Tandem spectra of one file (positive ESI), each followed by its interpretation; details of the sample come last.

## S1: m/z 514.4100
# tall
479.3737 [C29H51O5+ loss of H2O + NH3] 209.1174 [C12H17O3+] 167.1067 [C10H15O2+] 99.0442 [C5H7O2+] 81.0701 [C6H9+]
# medium
480.3760 233.1151 223.1330 [C13H19O3+] 195.1007 [C11H15O3+] 191.1068 [C12H15O2+] 174.1278 [C12H16N+] 163.1120 [C11H15O+] 149.0963 145.1013 [C11H13+] 131.0857 [C10H11+] 129.0546 [C6H9O3+] 125.0599 [C7H9O2+] 121.1013 109.1013 [C8H13+] 107.0857 [C8H11+] 101.0598 [C5H9O2+] 97.0648 [C6H9O+] 95.0857 [C7H11+] 93.0699 [C7H9+] 83.0858 [C6H11+] 71.0860 [C5H11+] 71.0495 [C4H7O+] 57.0704 [C4H9+]
Ion C29H56NO6+, likely [M+NH4]+ of C29H52O6; structure open. Retention time: 6.0 min.

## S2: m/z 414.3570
# tall
414.3563 [C24H48NO4+ (precursor)] 141.0910 [C8H13O2+] 123.0805 97.0649 [C6H9O+] 95.0856 [C7H11+] 85.0286 [C4H5O2+] 81.0701 [C6H9+]
# medium
139.0752 [C8H11O2+] 135.1172 [C10H15+] 123.1167 [C9H15+] 121.1014 121.0649 [C8H9O+] 109.1012 [C8H13+] 97.1013 [C7H13+] 93.0701 [C7H9+] 85.1015 [C6H13+] 83.0857 [C6H11+] 79.0544 [C6H7+] 71.0858 [C5H11+] 69.0703 [C5H9+] 67.0546 [C5H7+] 60.0813 [C3H10N+] 57.0704 [C4H9+]
# short
159.1172 140.0784 119.0858 [C9H11+] 107.0856 76.0398 [C2H6NO2+]
[M+H]+ of CAR 17:0, C24H47NO4 (rule-based lipid annotation). The spectrum gives chain length, not branching or attachment site. Retention time: 6.0 min.

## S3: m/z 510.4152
# tall
211.1330 [C12H19O3+] 193.1224 [C12H17O2+] 175.1119 [C12H15O+] 133.1012 113.0597 [C6H9O2+] 101.0598 [C5H9O2+] 99.0441 [C5H7O2+] 85.0649 [C5H9O+]
# medium
447.3466 [C28H47O4+ loss of C2H9NO] 165.1275 [C11H17O+] 157.1012 [C12H13+] 151.1119 [C10H15O+] 147.1169 [C11H15+] 129.0546 [C6H9O3+] 125.0599 [C7H9O2+] 119.0857 [C9H11+] 109.1011 [C8H13+] 105.0700 [C8H9+] 95.0856 [C7H11+] 93.0700 [C7H9+] 89.0599 83.0857 [C6H11+] 83.0494 [C5H7O+] 81.0701 [C6H9+] 71.0860 [C5H11+] 69.0702 [C5H9+] 57.0704 [C4H9+] 55.0548 [C4H7+]
Ion C30H56NO5+, likely [M+NH4]+ of C30H52O5; structure open. Retention time: 6.0 min.

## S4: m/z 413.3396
# tall
413.3415 [C28H45O2+ (precursor)] 275.2731 [C20H35+ loss of C8H10O2] 163.1482 [C12H19+] 135.1168 [C10H15+] 121.1012 95.0856 [C7H11+] 81.0701 [C6H9+] 71.0859 [C5H11+]
# medium
385.3472 [C27H45O+ loss of CO] 378.3457 377.3413 276.2773 191.1794 [C14H23+] 177.1640 [C13H21+] 149.1326 [C11H17+] 133.1012 123.1168 [C9H15+] 111.1168 [C8H15+] 109.1012 [C8H13+] 107.0856 [C8H11+] 97.1013 [C7H13+] 93.0700 [C7H9+] 85.1014 [C6H13+] 85.0286 [C4H5O2+] 83.0857 [C6H11+] 69.0703 [C5H9+] 67.0546 [C5H7+] 57.0704 [C4H9+]
Composition C28H45O2+; not identified further. Retention time: 5.9 min.

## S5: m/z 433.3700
# tall
415.3573 [C28H47O2+ loss of H2O] 121.0650 [C8H9O+]
# medium
416.3631 397.3451 [C28H45O+ loss of 2 H2O] 355.3363 [C26H43+ loss of C2H6O3] 339.3055 [C25H39+ loss of C3H10O3] 185.0443 173.1328 [C13H17+] 171.1382 [C10H19O2+] 161.1327 [C12H17+] 161.0963 [C11H13O+] 147.1169 [C11H15+] 135.1169 [C10H15+] 133.1012 123.1170 [C9H15+] 121.1013 119.0853 [C9H11+] 111.1171 [C8H15+] 109.1013 [C8H13+] 107.0855 [C8H11+] 97.1013 [C7H13+] 95.0856 [C7H11+] 85.1015 [C6H13+] 83.0859 [C6H11+] 81.0702 [C6H9+] 71.0859 [C5H11+] 69.0702 [C5H9+] 57.0704 [C4H9+]
Ion formula probably C28H49O3+. This ion alone may not settle the call. Retention time: 6.0 min.

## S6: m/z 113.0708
# tall
83.0606 [C4H7N2+ loss of CH2O]
# medium
113.0710 [C5H9N2O+ (precursor)] 71.0607 [C3H7N2+ loss of C2H2O] 54.0344 [C3H4N+ loss of C2H5NO]
# short
95.0604
Ion C5H9N2O+, likely [M+H]+ of C5H8N2O; structure open. Retention time: 6.0 min.

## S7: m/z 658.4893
# tall
481.3529 [C28H49O6+ loss of C8H19NO3] 385.2227 [C20H33O7+] 313.2735 [C19H37O3+] 243.1229 [C12H19O5+] 187.0967 [C9H15O4+] 141.0910 [C8H13O2+] 123.0805 95.0856 [C7H11+] 81.0701 [C6H9+]
# medium
623.4513 [C36H63O8+ loss of H2O + NH3] 455.3729 [C27H51O5+] 227.1276 [C12H19O4+] 169.0861 [C9H13O3+] 151.0755 [C9H11O2+] 133.0862 125.0961 111.0804 [C7H11O+] 109.1013 [C8H13+] 107.0856 [C8H11+] 105.0699 [C8H9+] 97.1014 [C7H13+] 89.0599 85.1014 [C6H13+] 83.0857 [C6H11+] 79.0545 [C6H7+] 71.0859 [C5H11+] 59.0497 [C3H7O+] 57.0704 [C4H9+]
Ion C36H68NO9+, likely [M+NH4]+ of C36H64O9; structure open. Retention time: 5.9 min.

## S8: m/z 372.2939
# tall
372.2933 [C21H42NO2S+ (precursor)] 268.2999 [C18H38N+ loss of C3H4O2S]
# medium
355.2662 [C21H39O2S+ loss of NH3] 326.2875 [C20H40NS+ loss of CH2O2] 123.1170 [C9H15+] 109.1013 [C8H13+] 101.0422 [C5H9S+] 97.1013 [C7H13+] 95.0856 [C7H11+] 87.0265 [C4H7S+] 83.0857 [C6H11+] 81.0701 [C6H9+] 76.0219 [C2H6NS+] 71.0859 [C5H11+] 69.0703 [C5H9+] 67.0546 [C5H7+] 57.0705 [C4H9+] 55.0548 [C4H7+]
# short
309.2604 [C20H37S+ loss of CH5NO2] 283.2441 [C18H35S+ loss of C3H7NO2] 145.0320 [C6H9O2S+] 116.0529 [C5H10NS+] 111.1171 [C8H15+] 88.0395 [C3H6NO2+] 86.9900 [C3H3OS+] 85.1015 [C6H13+] 58.9955 [C2H3S+] 55.0184 [C3H3O+]
Ion C21H42NO2S+, likely [M+H]+ of C21H41NO2S; structure open. Class: Carboxylic acids and derivatives. Retention time: 6.1 min.
Structure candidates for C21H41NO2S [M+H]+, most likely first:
- 20% CCCCCCCCCCCCCCCCCC1NC(C(=O)O)CS1 (in silico)
- 80% none of these

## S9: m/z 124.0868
# tall
124.0871 [C6H10N3+ (precursor)] 83.0605 [C4H7N2+ loss of C2H3N] 82.0528 81.0450 [C4H5N2+ loss of C2H5N]
# medium
96.0683 56.0500 [C3H6N+ loss of C3H4N2]
# short
107.0605 [C6H7N2+ loss of NH3] 97.0764 95.0605 [C5H7N2+ loss of CH3N] 84.0448 83.0561 68.0499 54.0344 [C3H4N+ loss of C3H6N2]
Composition C6H10N3+; not identified further. Retention time: 6.1 min.

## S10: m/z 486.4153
# tall
213.1489 [C12H21O3+] 195.1381 [C12H19O2+] 177.1276 [C12H17O+] 159.1171 [C12H15+] 153.1275 [C10H17O+] 149.1327 [C11H17+] 135.1168 [C10H15+] 101.0598 [C5H9O2+] 85.0649 [C5H9O+] 81.0701 [C6H9+]
# medium
174.1278 [C12H16N+] 151.1119 [C10H15O+] 143.1069 [C8H15O2+] 139.0755 [C8H11O2+] 133.1013 127.0754 [C7H11O2+] 121.1013 121.0649 [C8H9O+] 119.0856 [C9H11+] 113.0597 [C6H9O2+] 107.0856 [C8H11+] 99.0441 [C5H7O2+] 97.0649 [C6H9O+] 95.0856 [C7H11+] 93.0700 [C7H9+] 83.0493 [C5H7O+] 69.0702 [C5H9+] 55.0548 [C4H7+]
Ion C28H56NO5+, likely [M+NH4]+ of C28H52O5; structure open. Retention time: 6.1 min.

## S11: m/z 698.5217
# tall
455.3747 [C27H51O5+] 313.2734 [C19H37O3+] 227.1280 [C12H19O4+] 163.1119 [C11H15O+] 135.1170 [C10H15+] 95.0856 [C7H11+]
# medium
521.3829 [C31H53O6+ loss of C8H19NO3] 425.2540 [C23H37O7+] 283.1535 [C15H23O5+] 183.1019 [C10H15O3+] 181.1225 [C11H17O2+] 149.0964 145.1013 [C11H13+] 125.0962 121.1013 119.0856 [C9H11+] 109.1013 [C8H13+] 107.0856 [C8H11+] 99.0442 [C5H7O2+] 97.1014 [C7H13+] 95.0494 [C6H7O+] 93.0700 [C7H9+] 83.0858 [C6H11+] 81.0701 [C6H9+] 71.0860 [C5H11+] 67.0546 [C5H7+] 57.0705 [C4H9+] 55.0548 [C4H7+]
Ion C39H72NO9+, likely [M+NH4]+ of C39H68O9; structure open. Retention time: 6.0 min.

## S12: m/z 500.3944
# tall
209.1174 [C12H17O3+] 191.1067 [C12H15O2+] 167.1068 [C10H15O2+] 81.0701 [C6H9+]
# medium
465.3575 [C28H49O5+ loss of H2O + NH3] 227.1280 [C12H19O4+] 181.1223 [C11H17O2+] 163.1119 [C11H15O+] 149.0962 145.1012 [C11H13+] 129.0546 [C6H9O3+] 121.1012 107.0855 [C8H11+] 101.0598 [C5H9O2+] 99.0441 [C5H7O2+] 95.0856 [C7H11+]
# short
447.3464 197.1172 [C11H17O3+] 179.1067 [C11H15O2+] 173.0961 [C12H13O+] 139.0754 [C8H11O2+] 119.0855 109.1012 [C8H13+] 83.0493 [C5H7O+] 79.0545 71.0859 [C5H11+] 57.0704 [C4H9+] 55.0548
Composition C28H54NO6+; not identified further. Retention time: 5.9 min.

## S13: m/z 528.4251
# tall
209.1174 [C12H17O3+] 191.1067 [C12H15O2+] 167.1068 [C10H15O2+] 81.0701 [C6H9+]
# medium
493.3889 [C30H53O5+ loss of H2O + NH3] 227.1280 [C12H19O4+] 181.1223 [C11H17O2+] 179.1067 [C11H15O2+] 163.1118 [C11H15O+] 149.0962 145.1012 [C11H13+] 129.0546 [C6H9O3+] 121.1012 107.0856 [C8H11+] 101.0598 [C5H9O2+] 99.0441 [C5H7O2+] 95.0856 [C7H11+] 83.0493 [C5H7O+]
# short
197.1172 [C11H17O3+] 173.0963 [C12H13O+] 139.0754 [C8H11O2+] 119.0855 [C9H11+] 111.0805 [C7H11O+] 109.1012 [C8H13+] 79.0544 [C6H7+] 71.0859 [C5H11+] 57.0704 [C4H9+] 55.0548 [C4H7+]
Ion C30H58NO6+, likely [M+NH4]+ of C30H54O6; structure open. Retention time: 6.1 min.

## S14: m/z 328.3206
# tall
328.3227 [C20H42NO2+ (precursor)] 111.1169 [C8H15+] 97.1013 [C7H13+] 95.0856 [C7H11+] 83.0857 [C6H11+] 71.0859 [C5H11+] 69.0703 [C5H9+] 57.0704 [C4H9+] 55.0548 [C4H7+]
# medium
310.3097 [C20H40NO+ loss of H2O] 293.2834 [C20H37O+ loss of H2O + NH3] 275.2734 [C20H35+ loss of 2 H2O + NH3] 149.1327 [C11H17+ loss of C9H25NO2] 135.1168 [C10H15+ loss of C10H27NO2] 125.1325 [C9H17+] 125.0962 123.1169 [C9H15+] 121.1013 114.0914 [C6H12NO+] 111.0805 [C7H11O+] 109.1012 [C8H13+] 107.0855 [C8H11+] 100.0758 [C5H10NO+] 97.0650 [C6H9O+] 93.0699 [C7H9+] 85.1013 [C6H13+] 81.0701 [C6H9+] 67.0546 [C5H7+]
Composition C20H42NO2+; not identified further. Class: Fatty Acyls. Retention time: 5.9 min.

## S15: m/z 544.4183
# tall
509.3834 [C30H53O6+ loss of H2O + NH3] 341.3052 [C21H41O3+] 243.1228 [C12H19O5+] 225.1124 [C12H17O4+] 207.1017 [C12H15O3+] 179.1068 [C11H15O2+] 165.0911 [C10H13O2+] 123.0805 99.0441 [C5H7O2+] 95.0856 [C7H11+] 95.0491 [C6H7O+] 81.0701 [C6H9+] 71.0858 [C5H11+] 57.0704 [C4H9+]
# medium
267.2682 [C18H35O+] 195.1018 [C11H15O3+] 189.0910 [C12H13O2+] 183.1018 [C10H15O3+] 161.0965 [C11H13O+] 155.0704 [C8H11O3+] 147.0806 [C10H11O+] 123.1167 [C9H15+] 109.1013 [C8H13+] 109.0648 [C7H9O+] 97.1011 [C7H13+] 97.0648 [C6H9O+] 85.1013 [C6H13+] 83.0857 [C6H11+]
Ion C30H58NO7+, likely [M+NH4]+ of C30H54O7; structure open. Retention time: 6.0 min.

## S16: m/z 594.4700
# tall
295.1906 [C17H27O4+] 277.1795 [C17H25O3+] 199.1693 [C12H23O2+] 195.1017 [C11H15O3+] 183.1018 [C10H15O3+] 167.1068 [C10H15O2+] 165.0912 [C10H13O2+] 153.0911 [C9H13O2+] 149.0963
# medium
259.1695 [C17H23O2+] 213.1122 [C11H17O4+] 169.0863 [C9H13O3+] 151.1120 [C10H15O+] 151.0757 [C9H11O2+] 139.0753 [C8H11O2+] 133.1012 125.0962 125.0597 [C7H9O2+] 123.0806 121.1013 119.0856 [C9H11+] 109.1014 [C8H13+] 107.0855 [C8H11+] 99.0441 [C5H7O2+] 95.0857 [C7H11+] 93.0701 [C7H9+] 89.0598 81.0702 [C6H9+]
Ion C35H64NO6+, likely [M+NH4]+ of C35H60O6; structure open. Retention time: 6.2 min.

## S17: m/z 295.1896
# tall
295.1894 [C17H27O4+ (precursor)] 277.1805 [C17H25O3+ loss of H2O] 195.1018 [C11H15O3+ loss of C6H12O] 183.1021 [C10H15O3+ loss of C7H12O] 167.1070 [C10H15O2+ loss of C7H12O2] 153.0912 [C9H13O2+ loss of C8H14O2] 151.1120 [C10H15O+ loss of C7H12O3] 149.0963 139.1119 [C9H15O+ loss of C8H12O3] 139.0752 [C8H11O2+ loss of C9H16O2] 133.1013 125.0962 111.0805 [C7H11O+ loss of C10H16O3] 109.1012 [C8H13+ loss of C9H14O4] 95.0858 [C7H11+]
# medium
259.1696 [C17H23O2+ loss of 2 H2O] 177.0913 [C11H13O2+ loss of C6H14O2] 165.0912 [C10H13O2+ loss of C7H14O2] 145.1014 [C11H13+ loss of C6H14O4] 135.0805 125.0599 [C7H9O2+ loss of C10H18O2] 121.1012 109.0649 [C7H9O+ loss of C10H18O3] 107.0855 [C8H11+ loss of C9H16O4] 101.0598 [C5H9O2+ loss of C12H18O2] 93.0702 [C7H9+] 81.0703 [C6H9+] 69.0339 [C4H5O+]
Composition C17H27O4+; not identified further. Retention time: 6.2 min.

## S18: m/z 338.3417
# tall
338.3417 [C22H44NO+ (precursor)] 321.3153 [C22H41O+ loss of NH3] 303.3036 [C22H39+ loss of H2O + NH3] 135.1169 [C10H15+] 109.1012 [C8H13+] 97.1013 [C7H13+] 95.0857 [C7H11+] 83.0857 [C6H11+] 81.0701 [C6H9+] 71.0859 [C5H11+] 69.0703 [C5H9+] 57.0704 [C4H9+]
# medium
163.1480 [C12H19+ loss of C10H25NO] 149.1326 [C11H17+ loss of C11H27NO] 139.1115 [C9H15O+ loss of C13H29N] 128.1070 [C7H14NO+] 123.1170 [C9H15+] 121.1012 114.0913 [C6H12NO+] 111.1169 [C8H15+] 111.0807 [C7H11O+] 107.0854 [C8H11+] 100.0758 [C5H10NO+] 97.0651 [C6H9O+] 93.0701 [C7H9+] 85.1014 [C6H13+] 67.0547 [C5H7+] 55.0548 [C4H7+]
Composition C22H44NO+; not identified further. Class: Fatty Acyls. Retention time: 6.2 min.

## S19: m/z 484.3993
# tall
211.1330 [C12H19O3+] 193.1224 [C12H17O2+] 175.1119 [C12H15O+] 133.1012 113.0598 [C6H9O2+] 101.0598 [C5H9O2+] 99.0441 [C5H7O2+] 85.0650 [C5H9O+]
# medium
165.1276 [C11H17O+] 157.1013 [C12H13+] 151.1119 [C10H15O+] 147.1169 [C11H15+] 129.0546 [C6H9O3+] 125.0598 [C7H9O2+] 119.0855 [C9H11+] 105.0699 [C8H9+] 95.0856 [C7H11+] 83.0857 [C6H11+] 83.0493 [C5H7O+] 81.0701 [C6H9+] 55.0548 [C4H7+]
# short
107.0857 97.0649 93.0700 79.0544 [C6H7+]
Ion C28H54NO5+, likely [M+NH4]+ of C28H50O5; structure open. Retention time: 6.0 min.

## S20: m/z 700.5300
# tall
364.2621 337.2738 [C21H37O3+] 311.2578 [C19H35O3+] 227.1283 [C12H19O4+] 149.0961 125.0962 121.1012 109.1013 [C8H13+] 109.0650 [C7H9O+] 107.0857 [C8H11+] 97.1012 [C7H13+] 95.0856 [C7H11+] 93.0700 [C7H9+] 83.0857 [C6H11+] 81.0701 [C6H9+] 69.0703 [C5H9+] 67.0546 [C5H7+] 57.0704 [C4H9+] 55.0548 [C4H7+]
# medium
167.1069 [C10H15O2+] 153.0911 [C9H13O2+] 133.1016 123.1170 [C9H15+] 119.0854 [C9H11+] 111.0803 [C7H11O+] 95.0492 [C6H7O+] 79.0546 [C6H7+] 71.0859 [C5H11+]
Composition C39H75NO7P+; not identified further. Class: Glycerophospholipids. Retention time: 6.1 min.

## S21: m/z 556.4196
# tall
521.3837 [C31H53O6+ loss of H2O + NH3] 313.2731 [C19H37O3+] 283.1537 [C15H23O5+] 227.1280 [C12H19O4+] 163.1119 [C11H15O+] 135.1168 [C10H15+]
# medium
522.3892 314.2767 181.1224 [C11H17O2+] 145.1012 [C11H13+] 121.1012 109.1012 [C8H13+] 107.0856 [C8H11+] 99.0440 [C5H7O2+] 97.1013 [C7H13+] 95.0856 [C7H11+] 95.0492 [C6H7O+] 93.0700 [C7H9+] 87.0442 [C4H7O2+] 85.1013 [C6H13+] 83.0857 [C6H11+] 81.0701 [C6H9+] 74.0967 71.0858 [C5H11+] 69.0703 [C5H9+] 67.0546 [C5H7+] 57.0704 [C4H9+]
# short
119.0856 [C9H11+]
Composition C31H58NO7+; not identified further. Class: Glycerolipids. Retention time: 5.9 min.

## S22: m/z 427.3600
# tall
427.3573 [C29H47O2+ (precursor)] 409.3463 [C29H45O+ loss of H2O] 123.1169 [C9H15+] 109.1013 [C8H13+] 97.0649 [C6H9O+] 95.0856 [C7H11+] 81.0701 [C6H9+] 69.0703 [C5H9+]
# medium
381.3530 [C28H45+ loss of CH2O2] 369.3158 [C26H41O+ loss of C3H6O] 173.0962 [C12H13O+] 161.1327 [C12H17+] 159.1170 [C12H15+] 149.1327 [C11H17+] 147.1170 [C11H15+] 145.1014 [C11H13+] 137.1325 [C10H17+] 135.1169 [C10H15+] 133.1013 121.1012 119.0856 [C9H11+] 107.0856 [C8H11+] 97.1013 [C7H13+] 93.0700 [C7H9+] 85.0286 [C4H5O2+] 83.0857 [C6H11+] 71.0859 [C5H11+] 57.0704 [C4H9+]
Composition C29H47O2+; not identified further. Class: Steroids and steroid derivatives. Retention time: 6.1 min.
Structure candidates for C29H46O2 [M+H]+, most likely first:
- 7% CCC(CCC(C)C1CCC2(C)C1CCC1C2CC(=O)C2=CC(=O)CCC21C)C(C)C
- 6% CCC(CCC(C)C1CCC2C3=CC(=O)C4CC(=O)CCC4(C)C3CCC21C)C(C)C (in silico)
- 87% none of these

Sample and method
Source: Homo sapiens
Acquired on: Q Exactive
Study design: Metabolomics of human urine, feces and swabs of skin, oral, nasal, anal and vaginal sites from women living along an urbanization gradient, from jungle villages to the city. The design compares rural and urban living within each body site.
Run details: clinical group: healthy; method: C18 positive ESI, Q Exactive; material: vagina; extract: ethanol-water (9:1)
Data set: Amerindians UrbanizationGradient
